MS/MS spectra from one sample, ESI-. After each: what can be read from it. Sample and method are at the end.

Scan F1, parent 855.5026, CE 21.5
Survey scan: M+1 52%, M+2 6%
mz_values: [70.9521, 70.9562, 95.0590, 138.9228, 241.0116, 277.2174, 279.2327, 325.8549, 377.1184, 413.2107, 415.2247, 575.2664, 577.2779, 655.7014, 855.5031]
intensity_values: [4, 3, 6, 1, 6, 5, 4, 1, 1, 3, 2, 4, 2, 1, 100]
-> Lipid: PI 18:2_18:3 (C45H77O13P, [M-H]-). Observed at 9.3 min.
Peak formulas, by exact mass: 241.0116: C6H10O8P-; 277.2174: C18H29O2-; 279.2327: C18H31O2-; 377.1184: C26H17O3-; 413.2107: C28H29O3-; 415.2247: C21H36O6P-; 577.2779: C27H46O11P-; 855.5031: precursor

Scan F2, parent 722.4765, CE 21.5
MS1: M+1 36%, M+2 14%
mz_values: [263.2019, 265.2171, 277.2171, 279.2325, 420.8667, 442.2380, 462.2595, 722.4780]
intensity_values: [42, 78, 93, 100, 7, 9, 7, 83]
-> Ion C40H69NO8P-, likely [M-H]- of C40H70NO8P; structure open. Observed at 10.0 min.
Peak formulas, by exact mass: 263.2019: C17H27O2-; 265.2171: C17H29O2-; 277.2171: C18H29O2-; 279.2325: C18H31O2-; 722.4780: precursor

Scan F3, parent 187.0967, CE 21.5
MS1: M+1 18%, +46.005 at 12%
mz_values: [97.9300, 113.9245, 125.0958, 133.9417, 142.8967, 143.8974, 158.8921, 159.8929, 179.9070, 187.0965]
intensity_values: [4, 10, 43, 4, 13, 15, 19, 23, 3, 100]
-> Unknown. Observed at 10.0 min.

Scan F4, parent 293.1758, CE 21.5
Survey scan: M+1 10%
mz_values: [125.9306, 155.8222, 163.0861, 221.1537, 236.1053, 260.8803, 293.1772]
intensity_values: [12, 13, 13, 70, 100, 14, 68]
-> Ion C17H25O4-, likely [M-H]- of C17H26O4; structure open. Observed at 9.6 min.
Chance of each structure for C17H26O4 [M-H]-: CC(C)(C)C1=CC(O)(CCC(=O)O)C=C(C(C)(C)C)C1=O: 0.36; CCOC(=O)C1=CC(O)(C(C)(C)C)C(=O)C(C(C)(C)C)=C1: 0.04; (3,5-ditert-butyl-4-hydroxyphenyl) 3-hydroxypropanoate, CC(C)(C)c1cc(OC(=O)CCO)cc(C(C)(C)C)c1O: 0.04; not listed: 0.56
Peak formulas, by exact mass: 221.1537: C14H21O2-; 236.1053: C13H16O4-•; 293.1772: precursor

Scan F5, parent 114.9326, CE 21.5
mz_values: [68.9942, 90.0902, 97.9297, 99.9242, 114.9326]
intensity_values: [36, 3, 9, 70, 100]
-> Not annotated. Observed at 10.2 min.

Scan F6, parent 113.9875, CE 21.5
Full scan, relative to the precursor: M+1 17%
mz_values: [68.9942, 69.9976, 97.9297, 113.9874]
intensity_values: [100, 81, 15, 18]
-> Unknown. Observed at 9.9 min.

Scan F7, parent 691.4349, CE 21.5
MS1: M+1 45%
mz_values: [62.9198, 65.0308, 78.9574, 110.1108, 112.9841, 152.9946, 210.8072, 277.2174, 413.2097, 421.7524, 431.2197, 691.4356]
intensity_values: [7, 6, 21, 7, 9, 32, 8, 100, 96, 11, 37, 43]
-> PA 18:3_18:3, C39H65O8P, [M-H]-; phosphatidic acid by its class-specific fragments. Observed at 9.7 min.
Peak formulas, by exact mass: 277.2174: C18H29O2-; 413.2097: C21H34O6P-; 431.2197: C21H36O7P-; 691.4356: precursor

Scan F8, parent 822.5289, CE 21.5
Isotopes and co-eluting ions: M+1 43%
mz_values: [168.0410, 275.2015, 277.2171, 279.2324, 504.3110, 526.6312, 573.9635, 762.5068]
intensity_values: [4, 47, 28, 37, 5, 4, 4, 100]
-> Lipid: PC 36:6 (C44H76NO8P, [M+HCOO]-). Observed at 9.3 min.
Peak formulas, by exact mass: 275.2015: C18H27O2-; 277.2171: C18H29O2-; 279.2324: C18H31O2-; 762.5068: C43H73NO8P-

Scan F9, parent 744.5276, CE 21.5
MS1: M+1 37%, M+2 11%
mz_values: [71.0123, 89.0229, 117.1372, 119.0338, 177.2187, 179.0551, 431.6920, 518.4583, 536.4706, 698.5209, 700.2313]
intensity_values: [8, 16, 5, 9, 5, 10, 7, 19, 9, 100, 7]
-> The ion is C40H74NO11-. Observed at 10.1 min.
Peak formulas, by exact mass: 179.0551: C6H11O6-; 518.4583: C33H60NO3-; 698.5209: C39H72NO9-

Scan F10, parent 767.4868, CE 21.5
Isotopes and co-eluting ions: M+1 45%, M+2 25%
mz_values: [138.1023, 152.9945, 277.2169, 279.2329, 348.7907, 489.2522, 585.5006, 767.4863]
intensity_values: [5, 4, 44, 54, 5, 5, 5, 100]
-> phosphatidylglycerol (or its isomer BMP); PG 18:2_18:3; C42H73O10P; [M-H]-. Double-bond positions are not determined. Observed at 9.8 min.
Peak formulas, by exact mass: 277.2169: C18H29O2-; 279.2329: C18H31O2-; 767.4863: precursor

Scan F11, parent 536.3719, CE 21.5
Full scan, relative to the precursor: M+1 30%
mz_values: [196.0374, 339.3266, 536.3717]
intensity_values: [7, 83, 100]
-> lysophosphatidylethanolamine; LPE 22:0; C27H56NO7P; [M-H]-. Observed at 8.8 min.
Peak formulas, by exact mass: 196.0374: C5H11NO5P-; 339.3266: C22H43O2-; 536.3717: precursor

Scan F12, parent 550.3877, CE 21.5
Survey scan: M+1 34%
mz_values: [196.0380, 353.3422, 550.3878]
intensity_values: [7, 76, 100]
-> Level 3: LPE 23:0 | C28H58NO7P | [M-H]-. Observed at 9.8 min.
Peak formulas, by exact mass: 196.0380: C5H11NO5P-; 353.3422: C23H45O2-; 550.3878: precursor

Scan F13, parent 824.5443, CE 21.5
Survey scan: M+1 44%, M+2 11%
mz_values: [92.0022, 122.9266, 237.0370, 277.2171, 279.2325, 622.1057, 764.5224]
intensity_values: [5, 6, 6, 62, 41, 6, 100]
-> Fragments are those of a phosphatidylcholine. Mass fits PC 18:2_18:3, C44H78NO8P, as [M+HCOO]-. Observed at 10.0 min.
Peak formulas, by exact mass: 237.0370: C4H14O9P-; 277.2171: C18H29O2-; 279.2325: C18H31O2-; 764.5224: C43H75NO8P-

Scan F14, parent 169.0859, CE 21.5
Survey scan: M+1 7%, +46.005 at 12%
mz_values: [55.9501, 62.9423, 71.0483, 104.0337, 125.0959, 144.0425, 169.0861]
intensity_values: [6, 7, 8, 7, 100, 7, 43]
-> Unassigned. Observed at 9.5 min.

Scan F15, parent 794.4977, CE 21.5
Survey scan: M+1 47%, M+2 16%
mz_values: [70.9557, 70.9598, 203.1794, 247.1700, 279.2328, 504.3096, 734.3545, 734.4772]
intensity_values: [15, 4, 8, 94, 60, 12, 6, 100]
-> Lipid: PC 16:4_18:2 (C42H72NO8P, [M+HCOO]-). Chain lengths come from the fragments; sn-positions and double-bond positions are open. Observed at 8.8 min.
Peak formulas, by exact mass: 203.1794: C15H23-; 247.1700: C16H23O2-; 279.2328: C18H31O2-; 504.3096: C25H47NO7P-; 734.4772: C41H69NO8P-

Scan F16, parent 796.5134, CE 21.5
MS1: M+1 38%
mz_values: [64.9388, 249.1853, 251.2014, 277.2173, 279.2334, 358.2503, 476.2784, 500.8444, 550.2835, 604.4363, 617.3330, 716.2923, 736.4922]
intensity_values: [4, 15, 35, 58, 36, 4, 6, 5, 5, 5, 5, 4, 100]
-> [M+HCOO]- of PC 34:5, C42H74NO8P (rule-based lipid annotation). Sum composition; the individual chains are not resolved. Observed at 9.0 min.
Peak formulas, by exact mass: 249.1853: C16H25O2-; 251.2014: C16H27O2-; 277.2173: C18H29O2-; 279.2334: C18H31O2-; 358.2503: C19H37NO3P-; 476.2784: C23H43NO7P-; 736.4922: C41H71NO8P-

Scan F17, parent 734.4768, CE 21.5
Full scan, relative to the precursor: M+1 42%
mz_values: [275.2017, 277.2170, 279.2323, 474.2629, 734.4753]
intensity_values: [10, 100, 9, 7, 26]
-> Level 3: PE 18:3_18:3 | C41H70NO8P | [M-H]-. Observed at 10.0 min.
Peak formulas, by exact mass: 275.2017: C18H27O2-; 277.2170: C18H29O2-; 279.2323: C18H31O2-; 474.2629: C23H41NO7P-; 734.4753: precursor

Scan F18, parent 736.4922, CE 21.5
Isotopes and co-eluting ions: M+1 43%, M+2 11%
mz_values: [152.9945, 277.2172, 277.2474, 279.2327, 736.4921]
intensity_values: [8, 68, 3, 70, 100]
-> Ion C41H71NO8P-, likely [M-H]- of C41H72NO8P; structure open. Observed at 8.6 min.
Peak formulas, by exact mass: 277.2172: C18H29O2-; 279.2327: C18H31O2-; 736.4921: precursor

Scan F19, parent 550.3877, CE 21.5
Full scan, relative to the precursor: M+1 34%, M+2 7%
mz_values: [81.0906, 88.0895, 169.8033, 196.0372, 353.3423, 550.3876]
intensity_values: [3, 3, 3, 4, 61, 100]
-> Level 3: LPE 23:0 | C28H58NO7P | [M-H]-. The spectrum gives chain length, not branching or attachment site. Observed at 9.4 min.
Peak formulas, by exact mass: 196.0372: C5H11NO5P-; 353.3423: C23H45O2-; 550.3876: precursor

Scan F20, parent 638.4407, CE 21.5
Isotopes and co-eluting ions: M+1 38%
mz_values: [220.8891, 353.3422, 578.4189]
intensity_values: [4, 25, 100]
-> lysophosphatidylcholine; LPC 23:0; C31H64NO7P; [M+HCOO]-. Observed at 9.3 min.
Peak formulas, by exact mass: 353.3422: C23H45O2-; 578.4189: C30H61NO7P-

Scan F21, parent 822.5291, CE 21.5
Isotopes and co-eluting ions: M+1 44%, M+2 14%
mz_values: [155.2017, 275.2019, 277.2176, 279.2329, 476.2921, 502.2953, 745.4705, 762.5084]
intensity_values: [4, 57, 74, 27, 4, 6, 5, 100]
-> phosphatidylcholine; PC 36:6; C44H76NO8P; [M+HCOO]-. Observed at 9.8 min.
Peak formulas, by exact mass: 275.2019: C18H27O2-; 277.2176: C18H29O2-; 279.2329: C18H31O2-; 476.2921: C27H43NO4P-; 762.5084: C43H73NO8P-

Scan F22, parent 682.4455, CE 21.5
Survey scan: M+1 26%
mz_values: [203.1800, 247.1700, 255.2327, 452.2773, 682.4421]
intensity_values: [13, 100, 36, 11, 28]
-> Ion C37H65NO8P-, likely [M-H]- of C37H66NO8P; structure open. Class: Glycerophospholipids. Observed at 10.0 min.
Peak formulas, by exact mass: 203.1800: C15H23-; 247.1700: C16H23O2-; 255.2327: C16H31O2-; 452.2773: C21H43NO7P-; 682.4421: precursor

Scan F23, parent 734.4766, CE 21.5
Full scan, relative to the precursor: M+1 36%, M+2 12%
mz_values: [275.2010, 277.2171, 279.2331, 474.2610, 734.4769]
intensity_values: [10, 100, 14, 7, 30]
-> phosphatidylethanolamine; PE 18:3_18:3; C41H70NO8P; [M-H]-. Observed at 9.6 min.
Peak formulas, by exact mass: 275.2010: C18H27O2-; 277.2171: C18H29O2-; 279.2331: C18H31O2-; 474.2610: C23H41NO7P-; 734.4769: precursor

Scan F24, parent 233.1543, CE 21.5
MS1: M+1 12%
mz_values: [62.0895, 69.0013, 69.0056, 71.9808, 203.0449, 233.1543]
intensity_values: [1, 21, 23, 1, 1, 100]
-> Unknown. Observed at 9.6 min.

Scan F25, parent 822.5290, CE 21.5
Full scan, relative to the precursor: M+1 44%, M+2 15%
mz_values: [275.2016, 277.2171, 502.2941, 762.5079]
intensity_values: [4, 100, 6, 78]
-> Head-group and chain ions give phosphatidylcholine: PC 18:3_18:3, C44H76NO8P, [M+HCOO]-. Observed at 9.6 min.
Peak formulas, by exact mass: 275.2016: C18H27O2-; 277.2171: C18H29O2-; 502.2941: C25H45NO7P-; 762.5079: C43H73NO8P-

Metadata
Species: Solanum lycopersicum
Instrument: Thermo Q Exactive Plus Orbitrap
Preparation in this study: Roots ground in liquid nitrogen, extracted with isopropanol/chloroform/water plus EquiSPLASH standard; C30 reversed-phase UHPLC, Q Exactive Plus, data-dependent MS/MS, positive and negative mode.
Method: C30 reversed phase, negative mode
Strain: Moneymaker
Extract: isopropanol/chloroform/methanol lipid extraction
Material: roots
Treatment: hypoxia (48 h waterlogging)
Title: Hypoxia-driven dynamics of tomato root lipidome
